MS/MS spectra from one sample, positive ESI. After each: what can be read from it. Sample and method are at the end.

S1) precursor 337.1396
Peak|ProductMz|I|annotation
1|99.0440|0.04|C5H7O2+
2|261.1233|0.06|C14H17N2O3+ (loss of C2H4O3)
3|275.1382|0.05|C15H19N2O3+ (loss of CH2O3)
4|277.1186|0.05|C14H17N2O4+ (loss of C2H4O2)
5|291.0983|0.04|C14H15N2O5+ (loss of C2H6O)
6|291.1324|0.07|
7|292.1196|0.04|
8|301.1154|0.04|
9|305.1141|0.10|C15H17N2O5+ (loss of CH4O)
10|319.0910|0.05|
11|319.1288|0.31|C16H19N2O5+ (loss of H2O)
12|319.1666|0.06|
13|320.1140|0.06|
14|337.1399|1.00|C16H21N2O6+ (precursor)
Result: Ion formula C16H21N2O6+; adduct and structure open. Observed at 2.7 min.

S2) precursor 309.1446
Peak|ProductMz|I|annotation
1|124.0762|0.03|C7H10NO+
2|245.1280|0.03|C14H17N2O2+ (loss of CH2O2 + H2O)
3|247.1080|0.03|C13H15N2O3+ (loss of C2H6O2)
4|247.1437|0.03|C14H19N2O2+ (loss of CH2O3)
5|248.1277|0.03|C14H18NO3+ (loss of CH3NO2)
6|263.1018|0.05|C13H15N2O4+ (loss of C2H6O)
7|263.1396|0.03|C14H19N2O3+ (loss of CH2O2)
8|273.1221|0.06|
9|274.1071|0.03|C15H16NO4+ (loss of H2O + NH3)
10|277.1190|0.06|C14H17N2O4+ (loss of CH4O)
11|291.0977|0.08|
12|291.1341|0.22|C15H19N2O4+ (loss of H2O)
13|292.1189|0.06|C15H18NO5+ (loss of NH3)
14|309.1456|1.00|C15H21N2O5+ (precursor)
Result: Ion formula C15H21N2O5+; adduct and structure open. Observed at 2.6 min.

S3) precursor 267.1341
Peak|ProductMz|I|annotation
1|167.0820|0.07|C8H11N2O2+
2|191.1180|0.37|C11H15N2O+ (loss of C2H4O3)
3|204.1019|0.08|C12H14NO2+ (loss of CH5NO2)
4|206.1180|0.05|C12H16NO2+ (loss of CH3NO2)
5|207.0772|0.05|C10H11N2O3+ (loss of C3H8O)
6|207.1138|0.05|C11H15N2O2+ (loss of C2H4O2)
7|221.1297|0.07|
8|222.1131|0.06|C12H16NO3+ (loss of CH3NO)
9|232.0963|0.05|C13H14NO3+ (loss of H2O + NH3)
10|235.1080|0.37|C12H15N2O3+ (loss of CH4O)
11|249.0885|0.10|
12|249.1243|0.31|C13H17N2O3+ (loss of H2O)
13|250.1077|0.13|C13H16NO4+ (loss of NH3)
14|267.1346|1.00|C13H19N2O4+ (precursor)
Result: Ion C13H19N2O4+, likely [M+H]+ of C13H18N2O4; structure open. Observed at 2.6 min.

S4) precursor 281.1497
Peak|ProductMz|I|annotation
1|124.0758|0.04|C7H10NO+
2|193.0976|0.03|C10H13N2O2+ (loss of C4H8O2)
3|216.0542|0.03|
4|217.0577|0.04|
5|219.1493|0.03|C13H19N2O+ (loss of CH2O3)
6|235.1090|0.03|
7|237.1237|0.02|C12H17N2O3+ (loss of C2H4O)
8|245.1288|0.15|C14H17N2O2+ (loss of 2 H2O)
9|249.0921|0.03|
10|263.1064|0.11|
11|263.1393|0.24|C14H19N2O3+ (loss of H2O)
12|264.0876|0.05|
13|264.1243|0.04|
14|281.1508|1.00|C14H21N2O4+ (precursor)
Result: Ion formula C14H21N2O4+; adduct and structure open. Observed at 2.6 min.

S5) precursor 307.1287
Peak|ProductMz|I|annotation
1|131.0857|0.03|C10H11+
2|218.1174|0.03|C13H16NO2+ (loss of C2H3NO3)
3|244.0963|0.03|C14H14NO3+ (loss of CH5NO2)
4|247.1078|0.05|C13H15N2O3+ (loss of C2H4O2)
5|257.0926|0.03|C14H13N2O3+ (loss of CH6O2)
6|261.1223|0.06|
7|263.1387|0.04|C14H19N2O3+ (loss of CO2)
8|271.1083|0.05|C15H15N2O3+ (loss of 2 H2O)
9|275.1027|0.07|C14H15N2O4+ (loss of CH4O)
10|289.0833|0.05|
11|289.1183|0.26|C15H17N2O4+ (loss of H2O)
12|289.1541|0.11|
13|290.1023|0.03|C15H16NO5+ (loss of NH3)
14|307.1298|1.00|C15H19N2O5+ (precursor)
Result: Ion formula C15H19N2O5+; adduct and structure open. Observed at 2.7 min.

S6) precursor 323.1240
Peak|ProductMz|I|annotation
1|166.0979|0.14|C10H14O2+•
2|216.1023|0.08|C13H14NO2+
3|259.1049|0.11|C11H17NO6+•
4|261.1230|0.09|C14H17N2O3+ (loss of CH2O3)
5|263.1039|0.16|
6|277.1196|0.20|
7|278.1025|0.09|C14H16NO5+ (loss of CH3NO)
8|279.1340|0.07|C14H19N2O4+ (loss of CO2)
9|287.1006|0.09|
10|291.0984|0.10|C14H15N2O5+ (loss of CH4O)
11|291.1344|0.09|
12|305.1133|0.49|C15H17N2O5+ (loss of H2O)
13|305.1496|0.29|
14|323.1243|1.00|C15H19N2O6+ (precursor)
Result: Ion formula C15H19N2O6+; adduct and structure open. Observed at 2.7 min.

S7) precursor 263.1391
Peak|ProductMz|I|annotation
1|189.1030|0.02|C11H13N2O+ (loss of C3H6O2)
2|191.1551|0.02|C12H19N2+ (loss of C2O3)
3|203.0823|0.01|C11H11N2O2+ (loss of C3H8O)
4|203.1183|0.03|C12H15N2O+ (loss of C2H4O2)
5|217.1338|0.06|C13H17N2O+ (loss of CH2O2)
6|219.1140|0.01|
7|219.1501|0.03|C13H19N2O+ (loss of CO2)
8|227.0805|0.02|
9|231.1130|0.07|C13H15N2O2+ (loss of CH4O)
10|235.1448|0.04|C13H19N2O2+ (loss of CO)
11|245.0922|0.08|
12|245.1291|0.16|C14H17N2O2+ (loss of H2O)
13|246.1131|0.03|C14H16NO3+ (loss of NH3)
14|263.1401|1.00|C14H19N2O3+ (precursor)
Result: Ion formula C14H19N2O3+; adduct and structure open. Observed at 2.7 min.

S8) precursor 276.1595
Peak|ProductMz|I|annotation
1|98.0602|0.01|C5H8NO+
2|174.0923|0.01|C11H12NO+
3|184.0967|0.01|C9H14NO3+ (loss of C7H8)
4|184.1119|0.01|C13H14N+ (loss of C3H8O3)
5|202.1236|0.01|C13H16NO+ (loss of C3H6O2)
6|213.0769|0.01|
7|214.1589|0.01|C15H20N+ (loss of CH2O3)
8|230.1183|0.02|C14H16NO2+ (loss of C2H6O)
9|230.1560|0.01|
10|248.1296|0.01|
11|258.1143|0.02|
12|258.1480|0.05|C16H20NO2+ (loss of H2O)
13|259.1119|0.01|
14|276.1602|1.00|C16H22NO3+ (precursor)
Result: Ion formula C16H22NO3+; adduct and structure open. Observed at 2.7 min.
Ranked candidates for C16H21NO3 [M+H]+: 11% Annotine, CC12CC34C5CCCN3CC=CC4(O)C1CC5OC2=O; 8% O=C1CC2=C(CCCN3CCC4=CCC(O)CC423)CO1; 5% Annotinine, CC1CC23C4CCCN2CC2OC2C13C1CC4OC1=O; 76% none of these

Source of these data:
Source given for the study: environmental samples
Instrument: Q Exactive
Extract: solid phase extraction (PPL), methanol
Material: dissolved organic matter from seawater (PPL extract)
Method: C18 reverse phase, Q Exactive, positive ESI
Data set: Lab ETNP 2017 and 2018
Tags: DOM, marine metabolomes
